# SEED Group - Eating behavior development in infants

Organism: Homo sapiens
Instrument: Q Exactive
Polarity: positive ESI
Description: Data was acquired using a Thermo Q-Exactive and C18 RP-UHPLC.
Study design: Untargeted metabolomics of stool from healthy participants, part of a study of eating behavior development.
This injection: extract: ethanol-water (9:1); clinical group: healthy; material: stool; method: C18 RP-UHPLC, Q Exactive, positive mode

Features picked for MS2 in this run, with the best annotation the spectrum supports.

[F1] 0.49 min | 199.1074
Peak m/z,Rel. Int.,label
72.0810,28,C4H10N+
100.0756,46,C5H10NO+ (loss of C4H5NO2)
111.0916,30,C6H11N2+ (loss of C3H4O3)
135.0915,54,C8H11N2+ (loss of CH2O2 + H2O)
139.0865,36,C7H11N2O+ (loss of C2H4O2)
149.0121,27,
151.0865,83,C8H11N2O+ (loss of CH4O2)
163.0865,81,C9H11N2O+ (loss of 2 H2O)
181.0970,60,C9H13N2O2+ (loss of H2O)
199.1076,100,precursor
Call: Ion C9H15N2O3+, likely [M+H]+ of C9H14N2O3; structure open.
Chance of each structure for C9H14N2O3 [M+H]+: 2-Methyl-3-(2',3',4'-trihydroxybutyl)pyrazine, Cc1nccnc1CC(O)C(O)CO, p=0.13; Cc1cnc(C)c(C(O)C(O)CO)n1 (in silico), p=0.04; none of these, p=0.83

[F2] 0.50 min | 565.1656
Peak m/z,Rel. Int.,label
81.0336,17,C5H5O+
120.0807,4,C8H10N+
136.0617,100,C5H6N5+
166.0862,3,
216.0880,7,C10H10N5O+
332.0749,15,
Call: Ion C20H26N10O8P+, likely [M+H]+ of C20H25N10O8P; structure open. Likely class: Purine nucleotides.
Chance of each structure for C20H25N10O8P [M+H]+: dApdA, Nc1ncnc2c1ncn2C1CC(O)C(COP(=O)(O)OC2CC(n3cnc4c(N)ncnc43)OC2CO)O1, p=0.26; Nc1ncnc2c1ncn2C1CC(O)C(COP(=O)(O)OCC2OC(n3cnc4c(N)ncnc43)CC2O)O1, p=0.19; none of these, p=0.55

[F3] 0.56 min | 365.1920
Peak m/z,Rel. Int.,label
86.0964,17,C5H12N+
122.0599,27,C7H8NO+
132.1018,14,C6H14NO2+
171.1491,22,C9H19N2O+
203.1388,14,C9H19N2O3+
210.1123,13,
235.1439,18,C13H19N2O2+
281.1489,100,C14H21N2O4+ (loss of CH8O4)
311.1590,18,C15H23N2O5+ (loss of 3 H2O)
329.1700,21,C15H25N2O6+ (loss of 2 H2O)
Call: Ion C15H29N2O8+, likely [M+H]+ of C15H28N2O8; structure open. Likely class: Carboxylic acids and derivatives.

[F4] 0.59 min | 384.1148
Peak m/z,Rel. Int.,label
136.0617,8,C5H6N5+ protonated adenine
162.0773,10,C7H8N5+
188.0565,4,C8H6N5O+
192.0513,5,C7H6N5O2+
206.0671,5,C8H8N5O2+
234.0619,10,C9H8N5O3+
252.0724,100,C9H10N5O4+ (*n1cnc2c(NC(CC(=O)O)C(=O)O)ncnc21)
253.0750,5,
384.1148,12,precursor
Call: [M+H]+ of S-N6-succinyladenosine (C14H17N5O8); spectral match. O=C(O)CC(Nc1ncnc2c1ncn2C1OC(CO)C(O)C1O)C(=O)O Stereochemistry is not determined. Belongs to Purine nucleosides.

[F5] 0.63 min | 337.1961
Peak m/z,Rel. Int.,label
86.0964,22,C5H12N+
120.0806,23,C8H10N+
156.1019,49,C8H14NO2+
177.0433,24,
207.1127,23,C11H15N2O2+
253.1543,100,C13H21N2O3+ (loss of CH8O4)
283.1647,24,C14H23N2O4+ (loss of 3 H2O)
291.0744,54,
300.1434,23,
319.1861,23,C14H27N2O6+ (loss of H2O)
Call: Ion C14H29N2O7+, likely [M+H]+ of C14H28N2O7; structure open.

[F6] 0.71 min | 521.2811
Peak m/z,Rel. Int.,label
86.0964,55,C5H12N+
164.1069,61,C10H14NO+
194.1174,69,C11H16NO2+
212.1279,52,C11H18NO3+
230.1385,100,C11H20NO4+
277.1904,70,C16H25N2O2+
305.1850,35,
307.2007,55,C17H27N2O3+
335.1958,34,
437.2390,37,
Call: Ion C22H41N4O10+, likely [M+H]+ of C22H40N4O10; structure open. Likely class: Carboxylic acids and derivatives.

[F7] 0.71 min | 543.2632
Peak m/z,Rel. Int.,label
155.0426,47,C4H8N2NaO3+
159.1127,23,C7H15N2O2+
187.1074,16,C8H15N2O3+
270.1305,48,
334.2098,19,C16H29N3NaO3+
381.2101,20,C16H30N4NaO5+
406.1941,21,C18H29N3NaO6+
423.2219,22,
526.2373,18,C22H37N3NaO10+ (loss of NH3)
543.2631,100,precursor
Call: Ion C22H40N4NaO10+, likely [M+Na]+ of C22H40N4O10; structure open. Likely class: Carboxylic acids and derivatives.

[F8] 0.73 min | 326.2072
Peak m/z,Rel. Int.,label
70.0654,100,C4H8N+
86.0964,42,C5H12N+
88.0757,72,C4H10NO+
88.1121,43,C5H14N+
89.0597,76,
110.0712,97,C5H8N3+
133.0858,52,
211.1440,28,C11H19N2O2+
213.1233,79,C10H17N2O3+
239.1488,42,
Call: Ion C16H28N3O4+, likely [M+H]+ of C16H27N3O4; structure open. Likely class: Polypeptides.
Chance of each structure for C16H27N3O4 [M+H]+: Ile-Pro-Pro, CCC(C)C(N)C(=O)N1CCCC1C(=O)N1CCCC1C(=O)O, p=0.22; Leu-Pro-Pro, CC(C)CC(N)C(=O)N1CCCC1C(=O)N1CCCC1C(=O)O, p=0.14; none of these, p=0.64

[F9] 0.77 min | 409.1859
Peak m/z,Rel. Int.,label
86.0964,3,
146.0599,19,C9H8NO+
166.0723,6,
171.1492,4,
188.0704,100,C11H10NO2+ (*C(Cc1c[nH]c2ccccc12)C(=O)O)
189.0738,5,
205.0971,25,C11H13N2O2+
Call: Putatively Tryptophan (C11H12N2O2, [2M+H]+): NC(Cc1c[nH]c2ccccc12)C(=O)O No standard was run, so an isomer is possible. Class: Indoles and derivatives.

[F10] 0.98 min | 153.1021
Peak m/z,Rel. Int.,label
56.9652,6,
94.0650,7,C6H8N+ (loss of C2H5NO)
108.0807,4,C7H10N+ (loss of CH3NO)
110.0600,4,C6H8NO+ (loss of C2H5N)
116.9858,3,
123.0915,22,C7H11N2+ (loss of CH2O)
134.9963,4,
135.0915,44,C8H11N2+ (loss of H2O)
136.0758,4,C8H10NO+ (loss of NH3)
153.1021,100,precursor
Call: Ion C8H13N2O+, likely [M+H]+ of C8H12N2O; structure open.

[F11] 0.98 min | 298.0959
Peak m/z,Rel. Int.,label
61.0110,3,C2H5S+
87.0440,10,
89.0596,9,
103.0388,12,
136.0616,100,C5H6N5+
298.0957,3,precursor
Call: [M+H]+ of C11H15N5O3S. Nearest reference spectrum 5'-methylthioadenosine, CSCC1OC(n2cnc3c(N)ncnc32)C(O)C1O; the fit is partial, so an isomer is as likely. Compound class: Nucleosides, nucleotides, and analogues / 5-deoxyribonucleosides.

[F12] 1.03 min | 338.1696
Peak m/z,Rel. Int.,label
72.0810,67,C4H10N+
86.0965,29,C5H12N+
120.0807,96,C8H10N+
127.0500,24,C5H7N2O2+
129.1022,100,C6H13N2O+
136.0756,71,C8H10NO+
165.0545,27,C9H9O3+
166.0863,44,C9H12NO2+
182.0810,46,C9H12NO3+
193.0972,36,C10H13N2O2+
Call: Ion C16H24N3O5+, likely [M+H]+ of C16H23N3O5; structure open.

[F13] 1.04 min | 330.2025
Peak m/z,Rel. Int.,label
70.0654,60,C4H8N+
72.0810,23,C4H10N+
84.0808,20,C5H10N+
86.0964,48,C5H12N+
89.0597,40,C4H9O2+
116.0705,100,C5H10NO2+
133.0857,22,
183.1491,19,C10H19N2O+
187.1439,63,C9H19N2O2+
229.1546,22,C11H21N2O3+
Call: Ion C15H28N3O5+, likely [M+H]+ of C15H27N3O5; structure open. Likely class: Carboxylic acids and derivatives.

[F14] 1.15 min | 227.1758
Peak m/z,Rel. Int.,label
70.0654,89,C4H8N+
72.0810,5,C4H10N+
84.0808,5,C5H10N+
86.0965,69,C5H12N+
97.0760,8,C5H9N2+
116.0705,100,C5H10NO2+
129.1021,4,C6H13N2O+ (loss of C6H10O)
133.0316,8,
Call: Ion formula C12H23N2O2+; adduct and structure open. Likely class: Carboxylic acids and derivatives.

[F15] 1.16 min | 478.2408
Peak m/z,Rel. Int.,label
70.0655,62,C4H8N+
72.0810,42,C4H10N+
84.0809,43,C5H10N+
86.0964,87,C5H12N+
116.0704,100,C5H10NO2+
154.0862,46,C8H12NO2+
251.1386,86,C13H19N2O3+
279.1331,65,
299.1608,42,C14H23N2O5+
394.1957,56,C19H28N3O6+ (loss of CH8O4)
Call: Ion C20H36N3O10+, likely [M+H]+ of C20H35N3O10; structure open. Likely class: Carboxylic acids and derivatives.
Chance of each structure for C20H35N3O10 [M+H]+: CC(C)C(NC(=O)C(NCC(=O)C(O)C(O)C(O)CO)C(C)O)C(=O)N1CCCC1C(=O)O (in silico), p=0.09; CC(C)C(NCC(=O)C(O)C(O)C(O)CO)C(=O)NC(C(=O)N1CCCC1C(=O)O)C(C)O (in silico), p=0.03; none of these, p=0.88

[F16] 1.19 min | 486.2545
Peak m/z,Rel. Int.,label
70.0654,68,C4H8N+
84.0444,9,C4H6NO+
86.0965,24,C5H12N+
102.0549,10,C4H8NO2+
129.1024,10,C6H13N2O+
143.1179,38,C7H15N2O+
171.1129,12,C8H15N2O2+
187.1077,100,C8H15N2O3+
209.0921,11,C10H13N2O3+
212.1276,12,C11H18NO3+
Call: Ion C21H36N5O8+, likely [M+H]+ of C21H35N5O8; structure open.

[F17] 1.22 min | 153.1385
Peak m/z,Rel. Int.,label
56.9652,10,
84.0808,7,C5H10N+ (loss of C4H7N)
86.0965,8,C5H12N+ (loss of C4H5N)
97.0760,6,C5H9N2+ (loss of C4H8)
108.0807,6,C7H10N+ (loss of C2H7N)
124.0994,6,
135.0915,13,
136.0759,6,
136.1120,15,C9H14N+ (loss of NH3)
153.1386,100,precursor
Call: Ion formula C9H17N2+; adduct and structure open.

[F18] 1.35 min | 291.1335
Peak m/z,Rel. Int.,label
70.0654,48,C4H8N+
72.0810,39,C4H10N+
84.0809,32,C5H10N+
86.0965,54,C5H12N+
130.0651,100,C9H8N+
146.0811,27,C6H12NO3+
158.0603,20,C10H8NO+
188.0705,49,C11H10NO2+
245.1285,41,C14H17N2O2+ (loss of CH2O2)
291.1335,73,precursor
Call: Ion C15H19N2O4+, likely [M+H]+ of C15H18N2O4; structure open.

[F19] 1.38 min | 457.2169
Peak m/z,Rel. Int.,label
70.0654,21,C4H8N+
86.0965,29,C5H12N+
121.0648,13,C8H9O+
136.0757,68,C8H10NO+
210.1124,26,C11H16NO3+
214.0862,17,C13H12NO2+
295.1637,18,C15H23N2O4+
373.1761,100,C20H25N2O5+ (loss of CH8O4)
403.1862,21,C21H27N2O6+ (loss of 3 H2O)
421.1972,29,C21H29N2O7+ (loss of 2 H2O)
Call: Ion C21H33N2O9+, likely [M+H]+ of C21H32N2O9; structure open. Likely class: Carboxylic acids and derivatives.

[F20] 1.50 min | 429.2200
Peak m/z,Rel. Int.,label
143.0313,8,C4H8NaO4+
154.0837,9,C6H13NNaO2+
196.0943,15,C8H15NNaO3+
208.0942,6,C9H15NNaO3+
267.1674,21,C12H24N2NaO3+
270.1306,11,C11H21NNaO5+
309.1775,19,C14H26N2NaO4+
316.1360,17,C12H23NNaO7+
393.1993,8,
429.2205,100,precursor
Call: Ion C18H34N2NaO8+, likely [M+Na]+ of C18H34N2O8; structure open. Likely class: Carboxylic acids and derivatives.

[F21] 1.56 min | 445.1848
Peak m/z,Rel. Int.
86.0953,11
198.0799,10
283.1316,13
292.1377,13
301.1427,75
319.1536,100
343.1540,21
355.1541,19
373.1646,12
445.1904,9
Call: Unknown.

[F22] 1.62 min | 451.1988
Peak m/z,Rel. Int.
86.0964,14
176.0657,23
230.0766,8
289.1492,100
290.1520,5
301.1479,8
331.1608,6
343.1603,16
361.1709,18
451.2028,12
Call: No confident match or formula.

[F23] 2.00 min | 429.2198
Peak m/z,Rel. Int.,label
143.0313,8,C4H8NaO4+
154.0836,9,C6H13NNaO2+
196.0942,15,C8H15NNaO3+
208.0944,5,C9H15NNaO3+
267.1674,22,C12H24N2NaO3+
270.1307,11,C11H21NNaO5+
309.1775,20,C14H26N2NaO4+
316.1361,18,C12H23NNaO7+
393.1995,8,
429.2204,100,precursor
Call: Ion C18H34N2NaO8+, likely [M+Na]+ of C18H34N2O8; structure open. Likely class: Carboxylic acids and derivatives.

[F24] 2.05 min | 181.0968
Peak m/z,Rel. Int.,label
72.0810,10,C4H10N+
84.0808,9,C5H10N+ (loss of C4H3NO2)
86.0964,10,
94.0651,6,C6H8N+ (loss of C3H5NO2)
129.1022,5,
135.0915,22,C8H11N2+ (loss of CH2O2)
136.1119,9,
163.0864,26,C9H11N2O+ (loss of H2O)
176.9805,5,
181.0970,100,precursor
Call: Ion formula C9H13N2O2+; adduct and structure open.

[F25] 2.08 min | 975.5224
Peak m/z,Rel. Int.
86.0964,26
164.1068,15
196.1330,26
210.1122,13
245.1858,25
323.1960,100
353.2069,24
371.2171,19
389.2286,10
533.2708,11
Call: Not annotated.

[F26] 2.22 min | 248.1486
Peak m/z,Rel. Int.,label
59.0496,6,C3H7O+
86.0601,13,C4H8NO+
86.0964,34,C5H12N+
87.0997,11,
101.0597,7,C5H9O2+
118.0861,6,C5H12NO2+
149.0121,11,
188.1280,100,C9H18NO3+ (loss of C2H4O2)
230.1385,12,C11H20NO4+ (loss of H2O)
248.1460,9,
Call: Ion C11H22NO5+, likely [M+H]+ of C11H21NO5; structure open.
Chance of each structure for C11H21NO5 [M+H]+: 3-[(2,4-dihydroxy-3,3-dimethylbutanoyl)amino]propyl acetate, CC(=O)OCCCNC(=O)C(O)C(C)(C)CO, p=0.43; CC(=O)OCC(C)(C)C(O)C(=O)NCCCO (in silico), p=0.09; none of these, p=0.48

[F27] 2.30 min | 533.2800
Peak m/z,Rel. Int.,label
86.0965,6,
87.0441,4,
89.0597,100,C4H9O2+
133.0858,61,
177.1120,16,C8H17O4+
371.2276,12,C16H35O9+
Call: Ion C22H45O14+, likely [M+H]+ of C22H44O14; structure open. Likely class: Organooxygen compounds.
Chance of each structure for C22H44O14 [M+H]+: OCCOCCOCCOCCOCCOCCOCCOCCOC1OC(CO)C(O)C(O)C1O (in silico), p=0.19; none of these, p=0.81

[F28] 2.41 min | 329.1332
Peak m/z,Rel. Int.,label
57.0703,77,C4H9+
85.0648,17,C5H9O+
89.0596,21,C4H9O2+
117.0545,19,C5H9O3+
125.0345,49,C5H5N2O2+
139.0500,20,C6H7N2O2+
155.0450,35,C6H7N2O3+
179.0450,100,C8H7N2O3+
191.0449,75,
209.0555,53,C9H9N2O4+
Call: Ion C14H21N2O7+, likely [M+H]+ of C14H20N2O7; structure open.

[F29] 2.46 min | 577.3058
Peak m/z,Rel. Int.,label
87.0441,5,C4H7O2+
89.0597,100,C4H9O2+
133.0858,59,
177.1121,14,C8H17O4+
415.2539,6,C18H39O10+
Call: Ion C24H49O15+, likely [M+H]+ of C24H48O15; structure open. Likely class: Organooxygen compounds.
Chance of each structure for C24H48O15 [M+H]+: OCCOCCOCCOCCOCCOCCOCCOCCOCCOC1OC(CO)C(O)C(O)C1O (in silico), p=0.22; none of these, p=0.78

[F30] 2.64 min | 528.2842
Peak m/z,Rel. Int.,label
70.0654,41,C4H8N+
86.0965,14,C5H12N+
116.0705,18,C5H10NO2+
175.0898,5,C7H15N2OS+
203.0847,6,
213.1234,100,C10H17N2O3+
214.1268,5,
Call: Ion formula C24H42N5O6S+; adduct and structure open. Likely class: Polypeptides.
